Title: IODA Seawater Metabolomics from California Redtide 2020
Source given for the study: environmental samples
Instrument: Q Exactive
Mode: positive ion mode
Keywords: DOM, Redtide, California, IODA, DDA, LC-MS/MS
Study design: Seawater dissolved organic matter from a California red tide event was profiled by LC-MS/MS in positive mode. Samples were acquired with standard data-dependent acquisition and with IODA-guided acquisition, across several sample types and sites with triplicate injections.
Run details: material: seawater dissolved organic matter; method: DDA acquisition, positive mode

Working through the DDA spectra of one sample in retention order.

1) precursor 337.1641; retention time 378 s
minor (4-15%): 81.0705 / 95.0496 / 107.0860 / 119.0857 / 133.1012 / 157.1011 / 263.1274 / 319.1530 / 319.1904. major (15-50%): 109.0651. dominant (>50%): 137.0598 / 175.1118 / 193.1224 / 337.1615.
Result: Not annotated.

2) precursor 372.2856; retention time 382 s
trace (<4%): 81.0705 / 93.0705 / 95.0861 / 99.0445 / 105.0702 / 109.0652 / 291.1595 / 319.1539 / 337.1648. minor (4-15%): 259.2015 [C13H27N2O3+ (loss of C6H11NO)]. major (15-50%): 146.1176 [C7H16NO2+] / 199.1805 [C11H23N2O+ (loss of C8H15NO3)] / 227.1754 [C12H23N2O2+ (loss of C7H15NO2)]. dominant (>50%): 86.0970 [C5H12N+].
Result: Ion C19H38N3O4+, likely [M+H]+ of C19H37N3O4; structure open. Confidence 0.98.

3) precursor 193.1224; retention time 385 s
major (15-50%): 91.0547 [C7H7+ (loss of C5H10O2)] / 107.0859 [C8H11+ (loss of C4H6O2)] / 109.0651 [C7H9O+ (loss of C5H8O)] / 133.0649 [C9H9O+ (loss of C3H8O)] / 147.0804 [C10H11O+ (loss of C2H6O)] / 151.0754 [C9H11O2+ (loss of C3H6)] / 151.1117 [C10H15O+ (loss of C2H2O)]. dominant (>50%): 105.0703 [C8H9+ (loss of C4H8O2)] / 119.0858 [C9H11+ (loss of C3H6O2)] / 133.1012 / 135.0805 / 147.1168 [C11H15+ (loss of CH2O2)] / 175.1117 [C12H15O+ (loss of H2O)] / 193.1218 [C12H17O2+ precursor].
Result: Composition C12H17O2+; not identified further. Confidence 1.00.

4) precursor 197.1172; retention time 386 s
major (15-50%): 95.0860 [C7H11+ (loss of C4H6O3)] / 107.0859 [C8H11+ (loss of C3H6O3)] / 109.1015 [C8H13+ (loss of C3H4O3)] / 119.0857 [C9H11+ (loss of C2H6O3)] / 133.1012 / 135.1169 / 137.0598 [C8H9O2+ (loss of C3H8O)] / 139.0753 / 161.0960 [C11H13O+ (loss of 2 H2O)]. dominant (>50%): 123.0806 / 137.0961 [C9H13O+ (loss of C2H4O2)] / 165.0910 [C10H13O2+ (loss of CH4O)] / 179.1066 [C11H15O2+ (loss of H2O)] / 197.1168 [C11H17O3+ precursor].
Result: Level 3: related to the [M+H]+ ion of Methyl jasmonate, CCC=CCC1C(=O)CCC1CC(=O)OC, with -C2H4 (-28.0313 Da). That gives C11H16O3 ([M+H]+). Treat the relationship as a lead only.

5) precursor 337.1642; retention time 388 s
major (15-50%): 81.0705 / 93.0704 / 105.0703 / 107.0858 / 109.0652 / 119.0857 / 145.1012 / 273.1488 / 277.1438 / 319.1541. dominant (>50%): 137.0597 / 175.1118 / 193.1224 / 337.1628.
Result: Not annotated.

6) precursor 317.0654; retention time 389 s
trace (<4%): 81.0705 / 93.0704 / 95.0496 [C6H7O+] / 105.0702 [C8H9+] / 107.0859 / 119.0857 / 214.1588. minor (4-15%): 133.1013 / 147.1170 / 215.1623 / 229.1819. major (15-50%): 230.1859. dominant (>50%): 302.0420 [C15H10O7+•] / 317.0656 [C16H13O7+ precursor].
Result: Composition C16H13O7+; not identified further. Confidence 0.99.

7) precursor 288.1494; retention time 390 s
trace (<4%): 97.0652 / 147.1167 / 153.0911 / 175.1117. minor (4-15%): 85.0290 / 92.0500 [C6H6N+ (loss of C13H12N2)] / 94.0656 [C6H8N+ (loss of C13H10N2)] / 193.1224 / 221.1171 / 239.1277 / 253.1435 / 271.1540. dominant (>50%): 195.0916 [C13H11N2+ (loss of C6H7N)] / 288.1494 [C19H18N3+ precursor].
Result: Ion C19H18N3+, likely [M+H]+ of C19H17N3; structure open. Confidence 0.99.

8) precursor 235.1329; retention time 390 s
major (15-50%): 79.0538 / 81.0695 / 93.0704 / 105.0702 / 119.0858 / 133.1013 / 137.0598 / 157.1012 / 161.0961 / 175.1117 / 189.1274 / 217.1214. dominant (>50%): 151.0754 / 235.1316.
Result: No confident match or formula.

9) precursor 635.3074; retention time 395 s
minor (4-15%): 86.0970 [C5H12N+] / 122.0603 [C7H8NO+] / 138.0915 [C8H12NO+] / 226.1099 [C14H14N2O+•] / 259.1440 [C15H19N2O2+] / 285.1233 [C16H17N2O3+] / 314.1629 / 325.1183 [C18H17N2O4+] / 339.1345 [C19H19N2O4+] / 635.3072 [C34H43N4O8+ precursor]. major (15-50%): 239.1181 [C15H15N2O+] / 359.1602 [C19H23N2O5+]. dominant (>50%): 313.1546 [C18H21N2O3+] / 357.1445 [C19H21N2O5+].
Result: Ion C34H43N4O8+, likely [M+H]+ of C34H42N4O8; structure open. Likely class: Tetrapyrroles and derivatives. Confidence 0.94.

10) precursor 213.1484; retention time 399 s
minor (4-15%): 83.0861 [C6H11+ (loss of C6H10O3)] / 93.0703 [C7H9+ (loss of C5H12O3)] / 139.0752 [C8H11O2+ (loss of C4H10O)] / 159.1167. major (15-50%): 107.0858 [C8H11+ (loss of C4H10O3)] / 109.1015 [C8H13+ (loss of C4H8O3)] / 111.0807 [C7H11O+ (loss of C5H10O2)] / 119.0857 [C9H11+ (loss of C3H10O3)] / 135.1168 [C10H15+ (loss of C2H6O3)] / 149.1324 / 177.1273 [C12H17O+ (loss of 2 H2O)] / 195.1378 [C12H19O2+ (loss of H2O)]. dominant (>50%): 121.1013 / 137.0960 [C9H13O+ (loss of C3H8O2)].
Result: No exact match. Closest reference: gamma-Decalactone, CCCCCCC1CCC(=O)O1 ([M+H]+ 171.1380), shifted by +42.0106 (+C2H2O). Ion C12H21O3+, neutral C12H20O3. Treat the relationship as a lead only.

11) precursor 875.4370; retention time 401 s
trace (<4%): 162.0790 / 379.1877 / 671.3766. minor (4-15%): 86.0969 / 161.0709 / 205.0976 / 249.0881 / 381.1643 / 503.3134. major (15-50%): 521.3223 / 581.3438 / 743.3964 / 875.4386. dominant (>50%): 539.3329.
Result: No annotation.

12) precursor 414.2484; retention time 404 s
trace (<4%): 83.0498 / 95.0497 / 145.1014 / 157.1011 / 269.1534 / 283.1692 / 361.2011 / 379.1742. minor (4-15%): 311.1640 [C20H23O3+ (loss of CH13NO4)] / 329.1743 [C20H25O4+ (loss of CH11NO3)] / 347.1852 [C20H27O5+ (loss of CH9NO2)]. major (15-50%): 125.0599 [C7H9O2+] / 163.1118 [C11H15O+]. dominant (>50%): 181.1224 [C11H17O2+].
Result: Ion C21H36NO7+, likely [M+NH4]+ of C21H32O7; structure open. Confidence 0.95.
